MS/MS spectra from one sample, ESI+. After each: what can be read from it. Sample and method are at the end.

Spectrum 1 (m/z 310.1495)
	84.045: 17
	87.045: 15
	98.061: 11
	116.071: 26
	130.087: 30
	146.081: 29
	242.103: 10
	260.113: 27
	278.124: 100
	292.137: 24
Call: The ion is C12H24NO8+. Class: Organooxygen compounds. Retention time: 0.6 min.
Assigned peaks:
- m/z 278.124 C11H20NO7+ (CH4O lost)
- m/z 260.113 C11H18NO6+ (CH6O2 lost)
- m/z 242.103 C11H16NO5+ (CH8O3 lost)
- m/z 146.081 C6H12NO3+
- m/z 130.087 C6H12NO2+
- m/z 116.071 C5H10NO2+
- m/z 98.061 C5H8NO+
- m/z 87.045 C4H7O2+
- m/z 84.045 C4H6NO+

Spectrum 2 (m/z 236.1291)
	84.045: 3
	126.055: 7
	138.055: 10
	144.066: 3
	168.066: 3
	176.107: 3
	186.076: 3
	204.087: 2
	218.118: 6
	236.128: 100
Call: The ion is C13H18NO3+. Retention time: 0.6 min.
Assigned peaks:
- m/z 236.128 C13H18NO3+ precursor
- m/z 218.118 C13H16NO2+ (H2O lost)
- m/z 176.107 C11H14NO+ (C2H4O2 lost)
- m/z 168.066 C8H10NO3+ (C5H8 lost)
- m/z 144.066 C6H10NO3+ (C7H8 lost)
- m/z 138.055 C7H8NO2+ (C6H10O lost)
- m/z 126.055 C6H8NO2+
- m/z 84.045 C4H6NO+

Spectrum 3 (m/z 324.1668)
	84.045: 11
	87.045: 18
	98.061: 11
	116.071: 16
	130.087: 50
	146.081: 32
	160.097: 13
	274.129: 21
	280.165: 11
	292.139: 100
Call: C13H26NO8+; most likely C13H25NO8 as [M+H]+. No structure assigned. Class: Organooxygen compounds. Retention time: 0.6 min.
Assigned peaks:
- m/z 292.139 C12H22NO7+ (CH4O lost)
- m/z 274.129 C12H20NO6+ (CH6O2 lost)
- m/z 160.097 C7H14NO3+
- m/z 146.081 C6H12NO3+
- m/z 130.087 C6H12NO2+
- m/z 116.071 C5H10NO2+
- m/z 98.061 C5H8NO+
- m/z 87.045 C4H7O2+
- m/z 84.045 C4H6NO+

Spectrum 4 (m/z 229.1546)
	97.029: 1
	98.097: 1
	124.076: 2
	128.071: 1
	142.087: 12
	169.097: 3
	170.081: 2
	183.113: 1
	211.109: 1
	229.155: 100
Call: The ion is C11H21N2O3+. Retention time: 0.7 min.
Assigned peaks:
- m/z 229.155 C11H21N2O3+ precursor
- m/z 183.113 C9H15N2O2+ (C2H6O lost)
- m/z 170.081 C8H12NO3+ (C3H9N lost)
- m/z 169.097 C8H13N2O2+ (C3H8O lost)
- m/z 142.087 C7H12NO2+ (C4H9NO lost)
- m/z 128.071 C6H10NO2+
- m/z 124.076 C7H10NO+
- m/z 98.097 C6H12N+
- m/z 97.029 C5H5O2+

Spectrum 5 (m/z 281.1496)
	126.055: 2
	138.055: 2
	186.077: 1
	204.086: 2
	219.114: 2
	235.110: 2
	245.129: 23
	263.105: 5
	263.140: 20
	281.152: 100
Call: Best ion formula, uncertain: C14H21N2O4+. Retention time: 0.7 min.
Assigned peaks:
- m/z 281.152 C14H21N2O4+ precursor
- m/z 263.140 C14H19N2O3+ (H2O lost)
- m/z 245.129 C14H17N2O2+ (2 H2O lost)
- m/z 235.110 C12H15N2O3+ (C2H6O lost)
- m/z 219.114 C12H15N2O2+ (C2H6O2 lost)
- m/z 186.077 C8H12NO4+ (C6H9N lost)
- m/z 138.055 C7H8NO2+
- m/z 126.055 C6H8NO2+

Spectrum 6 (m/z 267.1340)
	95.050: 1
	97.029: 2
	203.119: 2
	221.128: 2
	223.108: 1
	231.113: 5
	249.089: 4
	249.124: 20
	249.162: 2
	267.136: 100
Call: The ion is C13H19N2O4+. Retention time: 0.7 min.
Assigned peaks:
- m/z 267.136 C13H19N2O4+ precursor
- m/z 249.124 C13H17N2O3+ (H2O lost)
- m/z 231.113 C13H15N2O2+ (2 H2O lost)
- m/z 223.108 C11H15N2O3+ (C2H4O lost)
- m/z 203.119 C12H15N2O+ (CH2O2 + H2O lost)
- m/z 97.029 C5H5O2+
- m/z 95.050 C6H7O+

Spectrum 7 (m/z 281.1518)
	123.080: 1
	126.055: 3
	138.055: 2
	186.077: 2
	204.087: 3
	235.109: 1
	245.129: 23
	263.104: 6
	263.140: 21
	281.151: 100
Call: Unassigned. Retention time: 0.7 min.

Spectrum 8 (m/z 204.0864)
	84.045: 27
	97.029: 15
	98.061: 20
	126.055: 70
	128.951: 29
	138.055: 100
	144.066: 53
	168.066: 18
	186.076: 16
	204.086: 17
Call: The ion is C8H14NO5+. Retention time: 0.8 min.
Assigned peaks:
- m/z 204.086 C8H14NO5+ precursor
- m/z 186.076 C8H12NO4+ (H2O lost)
- m/z 168.066 C8H10NO3+ (2 H2O lost)
- m/z 144.066 C6H10NO3+ (C2H4O2 lost)
- m/z 138.055 C7H8NO2+ (CH6O3 lost)
- m/z 126.055 C6H8NO2+ (C2H6O3 lost)
- m/z 98.061 C5H8NO+
- m/z 97.029 C5H5O2+
- m/z 84.045 C4H6NO+

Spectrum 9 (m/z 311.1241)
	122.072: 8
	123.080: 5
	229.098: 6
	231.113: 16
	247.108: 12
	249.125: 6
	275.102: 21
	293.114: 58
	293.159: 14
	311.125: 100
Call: C14H19N2O6+; most likely C14H18N2O6 as [M+H]+. No structure assigned. Retention time: 0.9 min.
Assigned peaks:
- m/z 311.125 C14H19N2O6+ precursor
- m/z 293.114 C14H17N2O5+ (H2O lost)
- m/z 249.125 C13H17N2O3+ (CH2O3 lost)
- m/z 247.108 C13H15N2O3+ (CH2O2 + H2O lost)
- m/z 231.113 C13H15N2O2+ (CH4O4 lost)
- m/z 229.098 C13H13N2O2+ (CH6O4 lost)
Ranked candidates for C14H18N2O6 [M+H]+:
- O=C(O)CCCNC1=CC(=O)C(NCCCC(=O)O)=CC1=O: 14%
- O=C(O)CCCCNC=CC1=CC(C(=O)O)=NC(C(=O)O)C1 (in silico): 6%
- not listed: 80%

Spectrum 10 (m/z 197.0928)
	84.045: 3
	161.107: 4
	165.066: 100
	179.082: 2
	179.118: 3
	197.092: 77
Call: The ion is C9H13N2O3+. Retention time: 1.0 min.
Assigned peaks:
- m/z 197.092 C9H13N2O3+ precursor
- m/z 165.066 C8H9N2O2+ (CH4O lost)

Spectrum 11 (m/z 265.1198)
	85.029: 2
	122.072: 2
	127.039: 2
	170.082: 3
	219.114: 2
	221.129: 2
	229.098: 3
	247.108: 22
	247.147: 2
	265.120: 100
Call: The ion is C13H17N2O4+. Retention time: 1.0 min.
Assigned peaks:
- m/z 265.120 C13H17N2O4+ precursor
- m/z 247.108 C13H15N2O3+ (H2O lost)
- m/z 229.098 C13H13N2O2+ (2 H2O lost)
- m/z 221.129 C12H17N2O2+ (CO2 lost)
- m/z 219.114 C12H15N2O2+ (CH2O2 lost)
- m/z 170.082 C8H12NO3+ (C5H5NO lost)
- m/z 127.039 C6H7O3+
- m/z 85.029 C4H5O2+

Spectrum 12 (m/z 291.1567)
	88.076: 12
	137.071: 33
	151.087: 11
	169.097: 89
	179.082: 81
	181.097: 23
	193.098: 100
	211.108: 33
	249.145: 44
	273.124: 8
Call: C12H23N2O6+; most likely C12H22N2O6 as [M+H]+. No structure assigned. Retention time: 1.0 min.
Assigned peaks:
- m/z 249.145 C10H21N2O5+ (C2H2O lost)
- m/z 211.108 C10H15N2O3+ (C2H8O3 lost)
- m/z 193.098 C10H13N2O2+ (C2H10O4 lost)
- m/z 181.097 C9H13N2O2+
- m/z 179.082 C9H11N2O2+
- m/z 169.097 C8H13N2O2+
- m/z 151.087 C8H11N2O+
- m/z 137.071 C7H9N2O+
- m/z 88.076 C4H10NO+

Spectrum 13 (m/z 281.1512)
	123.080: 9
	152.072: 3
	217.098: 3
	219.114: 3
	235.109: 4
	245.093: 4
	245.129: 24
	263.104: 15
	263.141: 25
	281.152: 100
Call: The ion is C14H21N2O4+. Retention time: 1.0 min.
Assigned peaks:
- m/z 281.152 C14H21N2O4+ precursor
- m/z 263.141 C14H19N2O3+ (H2O lost)
- m/z 245.129 C14H17N2O2+ (2 H2O lost)
- m/z 235.109 C12H15N2O3+ (C2H6O lost)
- m/z 219.114 C12H15N2O2+ (C2H6O2 lost)
- m/z 217.098 C12H13N2O2+ (C2H8O2 lost)
- m/z 152.072 C8H10NO2+

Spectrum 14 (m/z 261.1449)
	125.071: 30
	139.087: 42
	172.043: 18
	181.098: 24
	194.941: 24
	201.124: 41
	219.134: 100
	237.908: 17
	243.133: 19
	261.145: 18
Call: The ion is C11H21N2O5+. Retention time: 1.0 min.
Assigned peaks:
- m/z 261.145 C11H21N2O5+ precursor
- m/z 219.134 C9H19N2O4+ (C2H2O lost)
- m/z 201.124 C9H17N2O3+ (C2H4O2 lost)
- m/z 181.098 C9H13N2O2+ (C2H8O3 lost)
- m/z 139.087 C7H11N2O+
- m/z 125.071 C6H9N2O+

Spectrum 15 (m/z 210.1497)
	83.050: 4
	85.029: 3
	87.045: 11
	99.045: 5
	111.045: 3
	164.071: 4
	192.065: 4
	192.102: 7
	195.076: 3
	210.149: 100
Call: The ion is C12H20NO2+. Retention time: 1.1 min.
Assigned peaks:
- m/z 210.149 C12H20NO2+ precursor
- m/z 111.045 C6H7O2+ (C6H13N lost)
- m/z 99.045 C5H7O2+
- m/z 87.045 C4H7O2+
- m/z 85.029 C4H5O2+
- m/z 83.050 C5H7O+

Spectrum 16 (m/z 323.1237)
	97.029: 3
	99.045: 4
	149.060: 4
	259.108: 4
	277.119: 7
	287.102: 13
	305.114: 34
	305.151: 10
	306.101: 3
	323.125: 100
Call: The ion is C15H19N2O6+. Retention time: 1.1 min.
Assigned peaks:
- m/z 323.125 C15H19N2O6+ precursor
- m/z 305.114 C15H17N2O5+ (H2O lost)
- m/z 277.119 C14H17N2O4+ (CH2O2 lost)
- m/z 149.060 C9H9O2+
- m/z 99.045 C5H7O2+
- m/z 97.029 C5H5O2+

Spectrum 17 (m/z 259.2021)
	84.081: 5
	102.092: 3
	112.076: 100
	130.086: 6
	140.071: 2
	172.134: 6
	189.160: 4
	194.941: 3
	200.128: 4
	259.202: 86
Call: The ion is C13H27N2O3+. Retention time: 1.1 min.
Assigned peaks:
- m/z 259.202 C13H27N2O3+ precursor
- m/z 200.128 C10H18NO3+ (C3H9N lost)
- m/z 172.134 C9H18NO2+ (C4H9NO lost)
- m/z 130.086 C6H12NO2+
- m/z 112.076 C6H10NO+
- m/z 84.081 C5H10N+

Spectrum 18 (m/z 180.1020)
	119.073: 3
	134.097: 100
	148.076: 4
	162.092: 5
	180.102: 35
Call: C10H14NO2+; most likely C10H13NO2 as [M+H]+. No structure assigned. Retention time: 1.2 min.
Assigned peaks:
- m/z 180.102 C10H14NO2+ precursor
- m/z 162.092 C10H12NO+ (H2O lost)
- m/z 148.076 C9H10NO+ (CH4O lost)
- m/z 134.097 C9H12N+ (CH2O2 lost)
Ranked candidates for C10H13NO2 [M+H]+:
- N-Methylphenylalanine, CNC(Cc1ccccc1)C(=O)O: 6%
- fusaric acid, CCCCc1ccc(C(=O)O)nc1: 4%
- not listed: 90%

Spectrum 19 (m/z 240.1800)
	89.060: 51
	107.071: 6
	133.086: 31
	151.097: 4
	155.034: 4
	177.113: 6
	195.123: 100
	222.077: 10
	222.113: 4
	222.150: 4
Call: C10H26NO5+; most likely C10H22O5 as [M+NH4]+. No structure assigned. Class: Organooxygen compounds. Retention time: 1.3 min.
Assigned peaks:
- m/z 195.123 C8H19O5+ (C2H7N lost)
- m/z 177.113 C8H17O4+ (C2H9NO lost)
- m/z 151.097 C6H15O4+ (C4H11NO lost)
- m/z 107.071 C4H11O3+
- m/z 89.060 C4H9O2+
Ranked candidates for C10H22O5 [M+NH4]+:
- 3,6,9,12-Tetraoxatetradecan-1-ol, CCOCCOCCOCCOCCO: 43%
- not listed: 57%

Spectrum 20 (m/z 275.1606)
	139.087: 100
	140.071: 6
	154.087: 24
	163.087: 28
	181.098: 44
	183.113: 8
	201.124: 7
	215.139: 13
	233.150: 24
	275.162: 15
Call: The ion is C12H23N2O5+. Retention time: 1.4 min.
Assigned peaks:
- m/z 275.162 C12H23N2O5+ precursor
- m/z 233.150 C10H21N2O4+ (C2H2O lost)
- m/z 215.139 C10H19N2O3+ (C2H4O2 lost)
- m/z 201.124 C9H17N2O3+ (C3H6O2 lost)
- m/z 183.113 C9H15N2O2+ (C3H8O3 lost)
- m/z 181.098 C9H13N2O2+ (C3H10O3 lost)
- m/z 163.087 C9H11N2O+
- m/z 154.087 C8H12NO2+
- m/z 140.071 C7H10NO2+
- m/z 139.087 C7H11N2O+

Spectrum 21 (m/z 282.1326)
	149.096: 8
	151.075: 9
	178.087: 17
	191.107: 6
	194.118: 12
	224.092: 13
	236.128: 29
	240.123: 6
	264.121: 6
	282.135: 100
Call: C14H20NO5+; most likely C14H19NO5 as [M+H]+. No structure assigned. Class: Carboxylic acids and derivatives. Retention time: 1.5 min.
Assigned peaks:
- m/z 282.135 C14H20NO5+ precursor
- m/z 240.123 C12H18NO4+ (C2H2O lost)
- m/z 236.128 C13H18NO3+ (CH2O2 lost)
- m/z 194.118 C11H16NO2+ (C3H4O3 lost)
- m/z 191.107 C12H15O2+ (C2H5NO3 lost)
- m/z 178.087 C10H12NO2+
- m/z 151.075 C9H11O2+
- m/z 149.096 C10H13O+
Ranked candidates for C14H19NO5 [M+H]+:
- CC(=O)C=CC=C(C)C1CNC(C(=O)O)C1CC(=O)O (in silico): 22%
- not listed: 78%

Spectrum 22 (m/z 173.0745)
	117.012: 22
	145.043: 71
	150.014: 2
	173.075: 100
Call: C7H13N2OS+; most likely C7H12N2OS as [M+H]+. No structure assigned. Retention time: 1.5 min.
Assigned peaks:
- m/z 173.075 C7H13N2OS+ precursor
- m/z 145.043 C5H9N2OS+ (C2H4 lost)
- m/z 117.012 C3H5N2OS+ (C4H8 lost)

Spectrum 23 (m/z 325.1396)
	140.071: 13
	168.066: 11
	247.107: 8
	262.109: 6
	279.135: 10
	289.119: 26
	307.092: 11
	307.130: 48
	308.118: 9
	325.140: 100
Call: C15H21N2O6+; most likely C15H20N2O6 as [M+H]+. No structure assigned. Retention time: 1.6 min.
Assigned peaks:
- m/z 325.140 C15H21N2O6+ precursor
- m/z 307.130 C15H19N2O5+ (H2O lost)
- m/z 289.119 C15H17N2O4+ (2 H2O lost)
- m/z 279.135 C14H19N2O4+ (CH2O2 lost)
- m/z 262.109 C14H16NO4+ (CH5NO2 lost)
- m/z 168.066 C8H10NO3+
- m/z 140.071 C7H10NO2+

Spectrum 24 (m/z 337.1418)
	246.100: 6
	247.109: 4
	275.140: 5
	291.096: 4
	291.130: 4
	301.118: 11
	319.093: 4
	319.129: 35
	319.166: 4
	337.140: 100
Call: No annotation. Retention time: 1.6 min.

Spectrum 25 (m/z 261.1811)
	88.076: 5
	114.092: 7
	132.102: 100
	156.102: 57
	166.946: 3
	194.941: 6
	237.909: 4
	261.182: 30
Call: The ion is C12H25N2O4+. Retention time: 1.6 min.
Assigned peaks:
- m/z 261.182 C12H25N2O4+ precursor
- m/z 156.102 C8H14NO2+
- m/z 132.102 C6H14NO2+
- m/z 114.092 C6H12NO+
- m/z 88.076 C4H10NO+

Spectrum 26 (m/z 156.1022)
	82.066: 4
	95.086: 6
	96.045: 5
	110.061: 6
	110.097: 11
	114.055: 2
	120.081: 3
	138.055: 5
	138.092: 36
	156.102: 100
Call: The ion is C8H14NO2+. Retention time: 1.7 min.
Assigned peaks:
- m/z 156.102 C8H14NO2+ precursor
- m/z 138.092 C8H12NO+ (H2O lost)
- m/z 120.081 C8H10N+ (2 H2O lost)
- m/z 114.055 C5H8NO2+ (C3H6 lost)
- m/z 110.097 C7H12N+ (CH2O2 lost)
- m/z 110.061 C6H8NO+ (C2H6O lost)
- m/z 96.045 C5H6NO+ (C3H8O lost)
- m/z 95.086 C7H11+ (CH3NO2 lost)
- m/z 82.066 C5H8N+ (C3H6O2 lost)

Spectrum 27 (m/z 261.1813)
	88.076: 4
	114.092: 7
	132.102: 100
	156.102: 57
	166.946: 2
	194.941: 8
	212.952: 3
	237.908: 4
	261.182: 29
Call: The ion is C12H25N2O4+. Retention time: 1.9 min.
Assigned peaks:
- m/z 261.182 C12H25N2O4+ precursor
- m/z 156.102 C8H14NO2+
- m/z 132.102 C6H14NO2+
- m/z 114.092 C6H12NO+

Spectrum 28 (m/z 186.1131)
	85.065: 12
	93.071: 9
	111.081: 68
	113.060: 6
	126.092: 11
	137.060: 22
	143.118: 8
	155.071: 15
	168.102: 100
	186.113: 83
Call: The ion is C9H16NO3+. Retention time: 2.0 min.
Assigned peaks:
- m/z 186.113 C9H16NO3+ precursor
- m/z 168.102 C9H14NO2+ (H2O lost)
- m/z 155.071 C8H11O3+ (CH5N lost)
- m/z 137.060 C8H9O2+ (CH7NO lost)
- m/z 126.092 C7H12NO+ (C2H4O2 lost)
- m/z 113.060 C6H9O2+ (C3H7NO lost)
- m/z 111.081 C7H11O+ (C2H5NO2 lost)
- m/z 93.071 C7H9+ (C2H7NO3 lost)
- m/z 85.065 C5H9O+

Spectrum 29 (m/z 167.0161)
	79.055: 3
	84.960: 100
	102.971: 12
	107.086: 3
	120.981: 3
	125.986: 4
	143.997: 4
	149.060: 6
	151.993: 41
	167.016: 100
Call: No confident match or formula. Retention time: 2.3 min.

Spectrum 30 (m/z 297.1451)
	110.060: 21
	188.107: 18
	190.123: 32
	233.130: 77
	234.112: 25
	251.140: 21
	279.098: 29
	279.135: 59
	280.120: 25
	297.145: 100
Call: The ion is C14H21N2O5+. Retention time: 2.5 min.
Assigned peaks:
- m/z 297.145 C14H21N2O5+ precursor
- m/z 280.120 C14H18NO5+ (NH3 lost)
- m/z 279.135 C14H19N2O4+ (H2O lost)
- m/z 251.140 C13H19N2O3+ (CH2O2 lost)
- m/z 233.130 C13H17N2O2+ (CH2O2 + H2O lost)
- m/z 190.123 C12H16NO+
- m/z 188.107 C12H14NO+
- m/z 110.060 C6H8NO+

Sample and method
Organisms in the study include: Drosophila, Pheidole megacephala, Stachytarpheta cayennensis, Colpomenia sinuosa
Mass spectrometer: Q Exactive
Extract: methanol (100%)
Material: seawater dissolved organic matter
Latitude and longitude as deposited: 21.64 N, 158.07 W
Method: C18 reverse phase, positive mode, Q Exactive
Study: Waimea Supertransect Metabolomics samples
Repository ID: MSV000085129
